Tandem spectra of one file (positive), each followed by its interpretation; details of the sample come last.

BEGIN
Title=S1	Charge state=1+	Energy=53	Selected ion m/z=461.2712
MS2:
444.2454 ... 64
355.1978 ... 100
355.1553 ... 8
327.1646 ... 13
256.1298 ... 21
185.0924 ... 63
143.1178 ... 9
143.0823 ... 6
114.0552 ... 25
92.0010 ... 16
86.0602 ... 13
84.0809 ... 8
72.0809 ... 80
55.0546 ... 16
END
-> C19H37N6O7+; most likely C19H33N5O7 as [M+NH4]+. No structure assigned. Likely class: Carboxylic acids and derivatives. It comes off at 2.1 min.
Assigned peaks: 444.2454 C19H34N5O7+ loss of NH3; 355.1978 C16H27N4O5+; 256.1298 C11H18N3O4+; 185.0924 C8H13N2O3+; 143.1178 C7H15N2O+; 143.0823 C6H11N2O2+; 114.0552 C5H8NO2+; 92.0010 C4N2O+•; 86.0602 C4H8NO+; 84.0809 C5H10N+; 72.0809 C4H10N+; 55.0546 C4H7+
Structure candidates for C19H33N5O7 [M+NH4]+, most likely first: CC(=O)NC(C)C(=O)NC(C)C(=O)NC(C)C(=O)NC(C(=O)NC(C)C(=O)O)C(C)C (in silico) 0.15; something else 0.85

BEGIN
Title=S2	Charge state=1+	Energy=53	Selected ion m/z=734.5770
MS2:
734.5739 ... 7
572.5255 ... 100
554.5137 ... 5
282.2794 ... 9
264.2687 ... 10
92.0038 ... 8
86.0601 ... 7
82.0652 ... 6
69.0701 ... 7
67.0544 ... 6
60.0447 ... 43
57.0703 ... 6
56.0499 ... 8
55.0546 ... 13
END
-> Ion formula C40H80NO10+; adduct and structure open. It comes off at 2.2 min.
Assigned peaks: 734.5739 C40H80NO10+ precursor; 572.5255 C34H70NO5+; 554.5137 C34H68NO4+; 282.2794 C18H36NO+; 264.2687 C18H34N+; 86.0601 C4H8NO+; 82.0652 C5H8N+; 69.0701 C5H9+; 67.0544 C5H7+; 60.0447 C2H6NO+; 57.0703 C4H9+; 56.0499 C3H6N+; 55.0546 C4H7+

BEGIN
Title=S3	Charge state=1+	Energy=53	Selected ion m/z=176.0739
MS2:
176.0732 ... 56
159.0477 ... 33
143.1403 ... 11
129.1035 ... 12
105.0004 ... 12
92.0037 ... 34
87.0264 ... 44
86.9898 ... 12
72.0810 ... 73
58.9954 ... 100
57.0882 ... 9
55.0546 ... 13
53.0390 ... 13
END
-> C7H14NO2S+; most likely C7H13NO2S as [M+H]+. No structure assigned. Likely class: Carboxylic acids and derivatives. It comes off at 2.3 min.
Assigned peaks: 176.0732 C7H14NO2S+ precursor; 159.0477 C7H11O2S+ loss of NH3; 105.0004 C3H5O2S+ loss of C4H9N; 87.0264 C4H7S+ loss of C3H7NO2; 86.9898 C3H3OS+ loss of C4H11NO; 72.0810 C4H10N+; 58.9954 C2H3S+; 55.0546 C4H7+; 53.0390 C4H5+
Structure candidates for C7H13NO2S [M+H]+, most likely first: 2-propyl-1,3-thiazolidine-4-carboxylic acid, CCCC1NC(C(=O)O)CS1 0.14; 2-propan-2-yl-1,3-thiazolidine-4-carboxylic acid, CC(C)C1NC(C(=O)O)CS1 0.08; something else 0.78

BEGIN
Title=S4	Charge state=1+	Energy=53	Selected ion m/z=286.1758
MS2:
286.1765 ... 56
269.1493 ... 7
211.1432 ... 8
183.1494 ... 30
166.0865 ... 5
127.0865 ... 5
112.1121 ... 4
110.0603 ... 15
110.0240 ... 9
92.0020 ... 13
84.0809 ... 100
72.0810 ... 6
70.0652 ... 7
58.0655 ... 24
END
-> Formula only (level 4): C13H23N3O4, [M+H]+. It comes off at 2.3 min.
Assigned peaks: 286.1765 C13H24N3O4+ precursor; 269.1493 C13H21N2O4+ loss of NH3; 183.1494 C10H19N2O+; 166.0865 C9H12NO2+; 127.0865 C6H11N2O+; 112.1121 C7H14N+; 110.0603 C6H8NO+; 110.0240 C5H4NO2+; 84.0809 C5H10N+; 72.0810 C4H10N+; 70.0652 C4H8N+; 58.0655 C3H8N+

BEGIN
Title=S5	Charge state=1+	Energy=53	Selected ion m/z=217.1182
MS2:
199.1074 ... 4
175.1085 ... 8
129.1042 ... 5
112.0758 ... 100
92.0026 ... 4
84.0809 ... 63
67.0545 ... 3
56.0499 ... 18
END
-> C9H17N2O4+; most likely C9H16N2O4 as [M+H]+. No structure assigned. Likely class: Carboxylic acids and derivatives. It comes off at 2.4 min.
Assigned peaks: 199.1074 C9H15N2O3+ loss of H2O; 175.1085 C7H15N2O3+ loss of C2H2O; 112.0758 C6H10NO+; 84.0809 C5H10N+; 56.0499 C3H6N+
Structure candidates for C9H16N2O4 [M+H]+, most likely first: 2-acetamido-6-formamidohexanoic acid, CC(=O)NC(CCCCNC=O)C(=O)O (in silico) 0.15; 2,5-Bis(acetylamino)pentanoic acid, CC(=O)NCCCC(NC(C)=O)C(=O)O 0.03; 6-acetamido-2-formamidohexanoic acid, CC(=O)NCCCCC(NC=O)C(=O)O 0.03; something else 0.79

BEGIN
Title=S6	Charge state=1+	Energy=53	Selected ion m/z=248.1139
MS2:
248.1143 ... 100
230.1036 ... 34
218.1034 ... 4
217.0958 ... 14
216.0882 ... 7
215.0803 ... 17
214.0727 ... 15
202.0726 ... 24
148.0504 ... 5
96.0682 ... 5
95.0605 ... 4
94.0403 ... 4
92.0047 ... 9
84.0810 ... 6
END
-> Best ion formula, uncertain: C11H14N5O2+. It comes off at 2.4 min.
Assigned peaks: 248.1143 C11H14N5O2+ precursor; 230.1036 C11H12N5O+ loss of H2O; 218.1034 C10H12N5O+ loss of CH2O; 217.0958 C10H11N5O+•; 216.0882 C10H10N5O+ loss of CH4O; 215.0803 C10H9N5O+•; 214.0727 C10H8N5O+ loss of CH6O; 202.0726 C9H8N5O+ loss of C2H6O; 148.0504 C7H6N3O+; 95.0605 C5H7N2+; 94.0403 C4H4N3+; 84.0810 C5H10N+
Structure candidates for C11H13N5O2 [M+H]+, most likely first: CC(CO)c1cn2c3nc[nH]c3c(=O)n(C)c2n1 (in silico) 0.15; something else 0.85

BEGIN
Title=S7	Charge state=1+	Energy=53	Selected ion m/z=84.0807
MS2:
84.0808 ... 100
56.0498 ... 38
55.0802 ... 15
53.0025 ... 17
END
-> Ion formula C5H10N+; adduct and structure open. Possibly formed in the source. It comes off at 2.4 min.
Assigned peaks: 84.0808 C5H10N+ precursor; 56.0498 C3H6N+ loss of C2H4

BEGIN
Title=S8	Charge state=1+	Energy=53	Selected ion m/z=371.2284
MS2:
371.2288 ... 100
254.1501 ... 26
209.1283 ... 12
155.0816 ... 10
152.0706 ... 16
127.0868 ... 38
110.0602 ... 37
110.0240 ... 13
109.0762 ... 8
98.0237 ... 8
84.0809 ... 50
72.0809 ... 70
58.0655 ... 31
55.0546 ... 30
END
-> Best formula C17H30N4O5 as [M+H]+; not identified further. It comes off at 2.4 min.
Assigned peaks: 371.2288 C17H31N4O5+ precursor; 254.1501 C12H20N3O3+; 209.1283 C11H17N2O2+; 155.0816 C7H11N2O2+; 152.0706 C8H10NO2+; 127.0868 C6H11N2O+; 110.0602 C6H8NO+; 110.0240 C5H4NO2+; 109.0762 C6H9N2+; 98.0237 C4H4NO2+; 84.0809 C5H10N+; 72.0809 C4H10N+; 58.0655 C3H8N+; 55.0546 C4H7+

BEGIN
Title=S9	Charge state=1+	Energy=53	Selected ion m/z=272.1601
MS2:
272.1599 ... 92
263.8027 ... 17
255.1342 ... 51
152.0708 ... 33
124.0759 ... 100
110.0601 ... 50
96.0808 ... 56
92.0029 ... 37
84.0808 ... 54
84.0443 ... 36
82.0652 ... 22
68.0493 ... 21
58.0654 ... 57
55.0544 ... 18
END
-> Best ion formula, uncertain: C12H22N3O4+. It comes off at 2.4 min.
Assigned peaks: 272.1599 C12H22N3O4+ precursor; 255.1342 C12H19N2O4+ loss of NH3; 152.0708 C8H10NO2+; 124.0759 C7H10NO+; 110.0601 C6H8NO+; 96.0808 C6H10N+; 84.0808 C5H10N+; 84.0443 C4H6NO+; 82.0652 C5H8N+; 68.0493 C4H6N+; 58.0654 C3H8N+; 55.0544 C4H7+

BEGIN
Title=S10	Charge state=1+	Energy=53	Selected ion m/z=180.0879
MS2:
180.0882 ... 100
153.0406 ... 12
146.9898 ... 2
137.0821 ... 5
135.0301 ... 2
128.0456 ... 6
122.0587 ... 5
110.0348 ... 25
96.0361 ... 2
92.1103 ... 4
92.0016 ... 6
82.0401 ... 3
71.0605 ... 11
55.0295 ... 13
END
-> C7H10N5O+; most likely C7H9N5O as [M+H]+. No structure assigned. Likely class: Imidazopyrimidines. It comes off at 2.5 min.
Assigned peaks: 180.0882 C7H10N5O+ precursor; 137.0821 C6H9N4+ loss of HNCO; 135.0301 C5H3N4O+ loss of C2H7N; 122.0587 C5H6N4+•; 110.0348 C4H4N3O+ loss of C3H6N2; 82.0401 C3H4N3+ loss of C4H6N2O; 71.0605 C3H7N2+; 55.0295 C2H3N2+
Structure candidates for C7H9N5O [M+H]+, most likely first: CN(C)c1nc2nc[nH]c2c(=O)[nH]1 0.46; something else 0.54

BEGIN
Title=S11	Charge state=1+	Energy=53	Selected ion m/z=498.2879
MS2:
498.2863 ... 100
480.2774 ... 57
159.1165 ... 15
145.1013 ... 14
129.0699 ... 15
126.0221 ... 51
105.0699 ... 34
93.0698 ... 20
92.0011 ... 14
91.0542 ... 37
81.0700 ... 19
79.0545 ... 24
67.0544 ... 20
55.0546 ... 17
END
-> Ion formula C26H44NO6S+; adduct and structure open. Likely class: Steroids and steroid derivatives. It comes off at 2.5 min.
Assigned peaks: 498.2863 C26H44NO6S+ precursor; 480.2774 C26H42NO5S+ loss of H2O; 159.1165 C12H15+; 145.1013 C11H13+; 129.0699 C10H9+; 126.0221 C2H8NO3S+; 105.0699 C8H9+; 93.0698 C7H9+; 91.0542 C7H7+; 81.0700 C6H9+; 79.0545 C6H7+; 67.0544 C5H7+; 55.0546 C4H7+

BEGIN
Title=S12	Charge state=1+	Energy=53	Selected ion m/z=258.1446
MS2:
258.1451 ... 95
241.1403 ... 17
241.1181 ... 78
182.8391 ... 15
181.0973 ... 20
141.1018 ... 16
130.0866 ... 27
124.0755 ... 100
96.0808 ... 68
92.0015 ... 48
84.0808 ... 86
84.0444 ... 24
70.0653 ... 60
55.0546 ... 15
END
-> Best ion formula, uncertain: C11H20N3O4+. Likely class: Carboxylic acids and derivatives. It comes off at 2.5 min.
Assigned peaks: 258.1451 C11H20N3O4+ precursor; 241.1181 C11H17N2O4+ loss of NH3; 181.0973 C9H13N2O2+ loss of C2H7NO2; 141.1018 C7H13N2O+; 130.0866 C6H12NO2+; 124.0755 C7H10NO+; 96.0808 C6H10N+; 92.0015 C4N2O+•; 84.0808 C5H10N+; 84.0444 C4H6NO+; 70.0653 C4H8N+; 55.0546 C4H7+

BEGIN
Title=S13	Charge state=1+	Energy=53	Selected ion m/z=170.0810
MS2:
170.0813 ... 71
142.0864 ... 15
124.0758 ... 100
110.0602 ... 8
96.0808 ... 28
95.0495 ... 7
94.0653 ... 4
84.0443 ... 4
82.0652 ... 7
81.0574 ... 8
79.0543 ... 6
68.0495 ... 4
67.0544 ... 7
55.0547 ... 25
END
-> Ion formula C8H12NO3+; adduct and structure open. It comes off at 2.6 min.
Assigned peaks: 170.0813 C8H12NO3+ precursor; 142.0864 C7H12NO2+ loss of CO; 124.0758 C7H10NO+ loss of CH2O2; 110.0602 C6H8NO+ loss of C2H4O2; 96.0808 C6H10N+ loss of C2H2O3; 95.0495 C6H7O+ loss of C2H5NO2; 94.0653 C6H8N+ loss of C2H4O3; 84.0443 C4H6NO+ loss of C4H6O2; 82.0652 C5H8N+ loss of C3H4O3; 79.0543 C6H7+ loss of C2H5NO3; 67.0544 C5H7+; 55.0547 C4H7+

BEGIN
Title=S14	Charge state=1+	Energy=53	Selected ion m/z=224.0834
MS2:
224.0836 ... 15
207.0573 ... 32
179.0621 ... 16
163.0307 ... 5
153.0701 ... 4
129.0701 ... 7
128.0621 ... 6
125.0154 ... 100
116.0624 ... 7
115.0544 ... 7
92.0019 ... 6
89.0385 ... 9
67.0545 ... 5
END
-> Level 3: C12H14ClNO | [M+H]+ | Norketamine or isomer | NC1(c2ccccc2Cl)CCCCC1=O. (Benzenoids / Benzene and substituted derivatives). It comes off at 2.6 min.
Assigned peaks: 224.0836 C12H15ClNO+ precursor; 207.0573 C12H12ClO+ loss of NH3; 179.0621 C11H12Cl+ loss of CH3NO; 163.0307 C10H8Cl+ loss of C2H7NO; 129.0701 C10H9+ loss of C2H6ClNO; 125.0154 C7H6Cl+ loss of C5H9NO; 115.0544 C9H7+; 67.0545 C5H7+

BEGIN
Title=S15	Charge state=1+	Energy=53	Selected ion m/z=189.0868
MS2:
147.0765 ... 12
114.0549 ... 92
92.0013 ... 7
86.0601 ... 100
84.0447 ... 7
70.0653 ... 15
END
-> C7H13N2O4+; most likely C7H12N2O4 as [M+H]+. No structure assigned. Likely class: Carboxylic acids and derivatives. It comes off at 2.6 min.
Assigned peaks: 147.0765 C5H11N2O3+ loss of C2H2O; 114.0549 C5H8NO2+ loss of C2H5NO2; 86.0601 C4H8NO+; 84.0447 C4H6NO+; 70.0653 C4H8N+
Structure candidates for C7H12N2O4 [M+H]+, most likely first: 2-[[(2R)-2-acetamidopropanoyl]amino]acetic acid, CC(=O)NC(C)C(=O)NCC(=O)O 0.16; something else 0.84

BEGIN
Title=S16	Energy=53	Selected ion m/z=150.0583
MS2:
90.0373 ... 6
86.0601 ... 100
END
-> No annotation. It comes off at 2.6 min.

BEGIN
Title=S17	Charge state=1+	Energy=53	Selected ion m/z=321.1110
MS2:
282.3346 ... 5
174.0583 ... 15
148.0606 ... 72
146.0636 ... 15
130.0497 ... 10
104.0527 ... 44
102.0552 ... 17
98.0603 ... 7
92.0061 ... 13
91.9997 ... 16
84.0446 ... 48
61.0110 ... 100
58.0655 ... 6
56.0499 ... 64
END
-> C12H21N2O6S+; most likely C12H20N2O6S as [M+H]+. No structure assigned. Likely class: Carboxylic acids and derivatives. It comes off at 2.6 min.
Assigned peaks: 174.0583 C7H12NO2S+; 148.0606 C5H10NO4+; 146.0636 C6H12NOS+; 130.0497 C5H8NO3+; 104.0527 C4H10NS+; 102.0552 C4H8NO2+; 98.0603 C5H8NO+; 91.9997 C4N2O+•; 84.0446 C4H6NO+; 61.0110 C2H5S+; 58.0655 C3H8N+; 56.0499 C3H6N+
Structure candidates for C12H20N2O6S [M+H]+, most likely first: CSCCC(NC(C)=O)C(=O)NC(CCC(=O)O)C(=O)O (in silico) 0.23; something else 0.77

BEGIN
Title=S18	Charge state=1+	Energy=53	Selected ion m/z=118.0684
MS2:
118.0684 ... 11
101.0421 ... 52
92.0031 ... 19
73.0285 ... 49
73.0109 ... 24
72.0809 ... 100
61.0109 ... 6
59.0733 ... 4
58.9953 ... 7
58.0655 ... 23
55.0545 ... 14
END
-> C5H12NS+; most likely C5H11NS as [M+H]+. No structure assigned. It comes off at 2.7 min.
Assigned peaks: 118.0684 C5H12NS+ precursor; 101.0421 C5H9S+ loss of NH3; 73.0109 C3H5S+ loss of C2H7N; 72.0809 C4H10N+ loss of CH2S; 61.0109 C2H5S+ loss of C3H7N; 58.9953 C2H3S+ loss of C3H9N; 58.0655 C3H8N+ loss of C2H4S; 55.0545 C4H7+ loss of CH5NS

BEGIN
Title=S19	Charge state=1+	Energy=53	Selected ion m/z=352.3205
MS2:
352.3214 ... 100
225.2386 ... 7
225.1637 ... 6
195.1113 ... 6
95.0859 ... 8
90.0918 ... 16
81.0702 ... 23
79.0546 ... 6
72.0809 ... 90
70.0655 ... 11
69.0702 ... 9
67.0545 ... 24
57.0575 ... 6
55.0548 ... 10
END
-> Ion formula C22H42NO2+; adduct and structure open. Likely class: Fatty Acyls. Possibly formed in the source. It comes off at 2.7 min.
Assigned peaks: 352.3214 C22H42NO2+ precursor; 95.0859 C7H11+; 90.0918 C4H12NO+; 81.0702 C6H9+; 79.0546 C6H7+; 72.0809 C4H10N+; 70.0655 C4H8N+; 69.0702 C5H9+; 67.0545 C5H7+; 55.0548 C4H7+

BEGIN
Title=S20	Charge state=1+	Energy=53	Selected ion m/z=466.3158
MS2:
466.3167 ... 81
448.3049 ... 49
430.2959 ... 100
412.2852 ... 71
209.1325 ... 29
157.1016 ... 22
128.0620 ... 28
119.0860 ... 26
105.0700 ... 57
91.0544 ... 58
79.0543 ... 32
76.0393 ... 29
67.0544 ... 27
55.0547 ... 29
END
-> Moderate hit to glycocholic acid, CC(CCC(=O)NCC(=O)O)C1CCC2C3C(O)CC4CC(O)CCC4(C)C3CC(O)C12C; C26H43NO6 as [M+H]+. The formula is firmer than the structure. Belongs to Steroids and steroid derivatives. It comes off at 2.7 min.
Assigned peaks: 466.3167 C26H44NO6+ precursor; 448.3049 C26H42NO5+ loss of H2O; 430.2959 C26H40NO4+ loss of 2 H2O; 412.2852 C26H38NO3+ loss of 3 H2O; 209.1325 C16H17+; 157.1016 C12H13+; 119.0860 C9H11+; 105.0700 C8H9+; 91.0544 C7H7+; 79.0543 C6H7+; 76.0393 C2H6NO2+; 67.0544 C5H7+; 55.0547 C4H7+

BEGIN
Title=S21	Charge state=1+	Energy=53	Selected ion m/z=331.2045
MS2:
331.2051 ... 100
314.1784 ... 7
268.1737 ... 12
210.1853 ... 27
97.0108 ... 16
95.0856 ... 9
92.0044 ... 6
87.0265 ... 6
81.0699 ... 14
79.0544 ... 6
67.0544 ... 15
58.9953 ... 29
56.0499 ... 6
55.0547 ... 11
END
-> C16H31N2O3S+; most likely C16H30N2O3S as [M+H]+. No structure assigned. It comes off at 2.7 min.
Assigned peaks: 331.2051 C16H31N2O3S+ precursor; 314.1784 C16H28NO3S+ loss of NH3; 268.1737 C15H26NOS+ loss of CH5NO2; 210.1853 C13H24NO+; 97.0108 C5H5S+; 95.0856 C7H11+; 87.0265 C4H7S+; 81.0699 C6H9+; 79.0544 C6H7+; 67.0544 C5H7+; 58.9953 C2H3S+; 56.0499 C3H6N+; 55.0547 C4H7+

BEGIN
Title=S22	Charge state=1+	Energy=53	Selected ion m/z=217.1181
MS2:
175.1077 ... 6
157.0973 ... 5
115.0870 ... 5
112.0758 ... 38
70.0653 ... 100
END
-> C9H16N2O4, seen as [M+H]+. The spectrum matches 2,5-Bis(acetylamino)pentanoic acid, CC(=O)NCCCC(NC(C)=O)C(=O)O (MSI level 2). Compound class: Organic acids and derivatives / Carboxylic acids and derivatives. It comes off at 2.8 min.
Assigned peaks: 175.1077 C7H15N2O3+ loss of C2H2O; 157.0973 C7H13N2O2+ loss of C2H4O2; 115.0870 C5H11N2O+; 112.0758 C6H10NO+; 70.0653 C4H8N+

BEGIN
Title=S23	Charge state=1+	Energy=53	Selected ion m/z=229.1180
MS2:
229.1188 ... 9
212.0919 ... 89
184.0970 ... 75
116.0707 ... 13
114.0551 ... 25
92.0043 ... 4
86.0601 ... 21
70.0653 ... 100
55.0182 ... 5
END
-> C10H17N2O4+; most likely C10H16N2O4 as [M+H]+. No structure assigned. Likely class: Carboxylic acids and derivatives. It comes off at 2.8 min.
Assigned peaks: 229.1188 C10H17N2O4+ precursor; 212.0919 C10H14NO4+ loss of NH3; 184.0970 C9H14NO3+ loss of CH3NO; 116.0707 C5H10NO2+; 114.0551 C5H8NO2+; 86.0601 C4H8NO+; 70.0653 C4H8N+; 55.0182 C3H3O+
Structure candidates for C10H16N2O4 [M+H]+, most likely first: NC(=O)CCCC(=O)N1CCCC1C(=O)O (in silico) 0.21; something else 0.79

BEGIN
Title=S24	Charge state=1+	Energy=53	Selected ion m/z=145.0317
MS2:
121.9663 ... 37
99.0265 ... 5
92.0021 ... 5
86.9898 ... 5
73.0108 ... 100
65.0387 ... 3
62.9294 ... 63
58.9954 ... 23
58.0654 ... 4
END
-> Ion formula C6H9O2S+; adduct and structure open. Another ion of the same compound would help confirm this. It comes off at 2.8 min.
Assigned peaks: 99.0265 C5H7S+ loss of CH2O2; 86.9898 C3H3OS+ loss of C3H6O; 73.0108 C3H5S+ loss of C3H4O2; 58.9954 C2H3S+ loss of C4H6O2

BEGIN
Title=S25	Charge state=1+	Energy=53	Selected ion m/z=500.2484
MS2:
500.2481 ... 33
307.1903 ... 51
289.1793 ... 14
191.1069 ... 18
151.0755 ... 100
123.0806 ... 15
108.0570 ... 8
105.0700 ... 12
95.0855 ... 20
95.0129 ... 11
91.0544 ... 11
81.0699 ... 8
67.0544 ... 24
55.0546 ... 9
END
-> C24H38NO10+; most likely C24H34O10 as [M+NH4]+. No structure assigned. It comes off at 2.9 min.
Assigned peaks: 500.2481 C24H38NO10+ precursor; 307.1903 C18H27O4+; 289.1793 C18H25O3+; 191.1069 C12H15O2+; 151.0755 C9H11O2+; 123.0806 C8H11O+; 105.0700 C8H9+; 95.0855 C7H11+; 95.0129 C5H3O2+; 91.0544 C7H7+; 81.0699 C6H9+; 67.0544 C5H7+; 55.0546 C4H7+

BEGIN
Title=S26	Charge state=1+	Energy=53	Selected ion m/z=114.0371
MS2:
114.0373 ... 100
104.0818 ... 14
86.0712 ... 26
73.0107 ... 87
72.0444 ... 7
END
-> Ion formula C5H8NS+; adduct and structure open. It comes off at 2.9 min.
Assigned peaks: 114.0373 C5H8NS+ precursor; 73.0107 C3H5S+ loss of C2H3N

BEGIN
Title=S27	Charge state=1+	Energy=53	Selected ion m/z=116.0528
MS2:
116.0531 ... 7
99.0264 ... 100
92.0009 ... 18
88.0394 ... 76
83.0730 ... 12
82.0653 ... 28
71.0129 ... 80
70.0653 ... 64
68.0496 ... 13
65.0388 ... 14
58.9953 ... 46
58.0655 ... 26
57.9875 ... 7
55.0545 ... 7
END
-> C5H10NS+; most likely C5H9NS as [M+H]+. No structure assigned. It comes off at 2.9 min.
Assigned peaks: 116.0531 C5H10NS+ precursor; 99.0264 C5H7S+ loss of NH3; 82.0653 C5H8N+ loss of H2S; 70.0653 C4H8N+ loss of CH2S; 68.0496 C4H6N+ loss of CH4S; 65.0388 C5H5+ loss of H5NS; 58.9953 C2H3S+ loss of C3H7N; 58.0655 C3H8N+ loss of C2H2S; 55.0545 C4H7+ loss of CH3NS

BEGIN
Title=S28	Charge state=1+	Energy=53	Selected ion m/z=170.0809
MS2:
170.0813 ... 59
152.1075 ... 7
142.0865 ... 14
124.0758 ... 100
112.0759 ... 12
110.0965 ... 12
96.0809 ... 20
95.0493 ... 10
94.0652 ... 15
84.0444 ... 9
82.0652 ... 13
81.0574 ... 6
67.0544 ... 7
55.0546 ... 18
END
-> Ion formula C8H12NO3+; adduct and structure open. It comes off at 2.9 min.
Assigned peaks: 170.0813 C8H12NO3+ precursor; 142.0865 C7H12NO2+ loss of CO; 124.0758 C7H10NO+ loss of CH2O2; 112.0759 C6H10NO+ loss of C2H2O2; 96.0809 C6H10N+ loss of C2H2O3; 95.0493 C6H7O+ loss of C2H5NO2; 94.0652 C6H8N+ loss of C2H4O3; 84.0444 C4H6NO+ loss of C4H6O2; 82.0652 C5H8N+ loss of C3H4O3; 67.0544 C5H7+; 55.0546 C4H7+

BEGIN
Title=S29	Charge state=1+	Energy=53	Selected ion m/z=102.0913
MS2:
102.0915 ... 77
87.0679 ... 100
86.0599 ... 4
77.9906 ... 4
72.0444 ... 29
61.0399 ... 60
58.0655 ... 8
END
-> Ion formula C5H12NO+; adduct and structure open. It comes off at 3.0 min.
Assigned peaks: 102.0915 C5H12NO+ precursor; 86.0599 C4H8NO+ loss of CH4; 72.0444 C3H6NO+ loss of C2H6; 58.0655 C3H8N+ loss of C2H4O

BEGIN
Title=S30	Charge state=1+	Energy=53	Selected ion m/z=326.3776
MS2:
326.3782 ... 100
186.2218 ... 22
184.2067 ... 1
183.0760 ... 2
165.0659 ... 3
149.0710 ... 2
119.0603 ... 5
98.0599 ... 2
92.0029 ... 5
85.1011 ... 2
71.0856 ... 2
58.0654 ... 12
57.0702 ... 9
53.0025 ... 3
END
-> Didecyl-dimethylammonium, CCCCCCCCCC[N+](C)(C)CCCCCCCCCC or a close isomer (C22H48N, [M]+). Likely class: Organonitrogen compounds. It comes off at 3.0 min.
Assigned peaks: 326.3782 C22H48N+ precursor; 186.2218 C12H28N+; 184.2067 C12H26N+; 85.1011 C6H13+; 71.0856 C5H11+; 58.0654 C3H8N+; 57.0702 C4H9+
Structure candidates for C22H48N [M]+, most likely first: Didecyl-dimethylammonium, CCCCCCCCCC[N+](C)(C)CCCCCCCCCC 0.93; something else 0.07

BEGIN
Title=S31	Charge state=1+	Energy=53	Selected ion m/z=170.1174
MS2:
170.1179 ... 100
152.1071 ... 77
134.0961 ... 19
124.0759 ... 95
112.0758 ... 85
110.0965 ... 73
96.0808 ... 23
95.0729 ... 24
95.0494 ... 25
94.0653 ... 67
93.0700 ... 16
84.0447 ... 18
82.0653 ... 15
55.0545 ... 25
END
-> Ion formula C9H16NO2+; adduct and structure open. It comes off at 3.0 min.
Assigned peaks: 170.1179 C9H16NO2+ precursor; 152.1071 C9H14NO+ loss of H2O; 134.0961 C9H12N+ loss of 2 H2O; 124.0759 C7H10NO+ loss of C2H6O; 112.0758 C6H10NO+ loss of C3H6O; 110.0965 C7H12N+ loss of C2H4O2; 96.0808 C6H10N+ loss of C3H6O2; 95.0494 C6H7O+ loss of C3H9NO; 94.0653 C6H8N+ loss of C3H8O2; 93.0700 C7H9+ loss of C2H7NO2; 84.0447 C4H6NO+ loss of C5H10O; 82.0653 C5H8N+ loss of C4H8O2; 55.0545 C4H7+

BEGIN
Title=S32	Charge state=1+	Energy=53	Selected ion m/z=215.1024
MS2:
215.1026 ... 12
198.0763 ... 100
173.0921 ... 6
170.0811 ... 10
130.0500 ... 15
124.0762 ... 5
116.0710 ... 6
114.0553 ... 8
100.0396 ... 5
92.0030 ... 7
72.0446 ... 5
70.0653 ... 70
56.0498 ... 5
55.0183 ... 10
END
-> Ion formula C9H15N2O4+; adduct and structure open. Likely class: Carboxylic acids and derivatives. It comes off at 3.0 min.
Assigned peaks: 215.1026 C9H15N2O4+ precursor; 198.0763 C9H12NO4+ loss of NH3; 173.0921 C7H13N2O3+ loss of C2H2O; 170.0811 C8H12NO3+ loss of CH3NO; 130.0500 C5H8NO3+ loss of C4H7NO; 124.0762 C7H10NO+ loss of C2H5NO3; 116.0710 C5H10NO2+ loss of C4H5NO2; 114.0553 C5H8NO2+; 100.0396 C4H6NO2+; 72.0446 C3H6NO+; 70.0653 C4H8N+; 56.0498 C3H6N+; 55.0183 C3H3O+

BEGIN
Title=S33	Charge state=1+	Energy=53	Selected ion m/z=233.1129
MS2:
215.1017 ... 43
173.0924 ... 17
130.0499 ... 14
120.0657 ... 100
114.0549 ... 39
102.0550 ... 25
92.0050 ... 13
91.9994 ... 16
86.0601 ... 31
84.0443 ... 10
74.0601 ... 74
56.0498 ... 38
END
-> C9H17N2O5+; most likely C9H16N2O5 as [M+H]+. No structure assigned. Likely class: Carboxylic acids and derivatives. It comes off at 3.0 min.
Assigned peaks: 173.0924 C7H13N2O3+ loss of C2H4O2; 130.0499 C5H8NO3+; 120.0657 C4H10NO3+; 114.0549 C5H8NO2+; 102.0550 C4H8NO2+; 86.0601 C4H8NO+; 84.0443 C4H6NO+; 74.0601 C3H8NO+; 56.0498 C3H6N+
Structure candidates for C9H16N2O5 [M+H]+, most likely first: 2-[[(2S)-2-acetamidopropanoyl]amino]-3-hydroxybutanoic acid, CC(=O)NC(C)C(=O)NC(C(=O)O)C(C)O (in silico) 0.14; 2-(2-acetamidopropanoylamino)-4-hydroxybutanoic acid, CC(=O)NC(C)C(=O)NC(CCO)C(=O)O 0.06; something else 0.80

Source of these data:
Species: Mus musculus
Acquired on: Thermo Q Exactive Orbitrap
Study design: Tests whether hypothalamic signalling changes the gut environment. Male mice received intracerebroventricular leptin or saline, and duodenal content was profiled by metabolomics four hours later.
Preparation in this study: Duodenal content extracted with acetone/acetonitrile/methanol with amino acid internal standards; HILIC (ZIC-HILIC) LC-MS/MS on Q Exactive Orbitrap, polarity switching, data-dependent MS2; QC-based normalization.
Time: 4 h after injection
Treatment: intracerebroventricular leptin
Dose: 3 µg per mouse
Material: duodenum intestinal content
Study: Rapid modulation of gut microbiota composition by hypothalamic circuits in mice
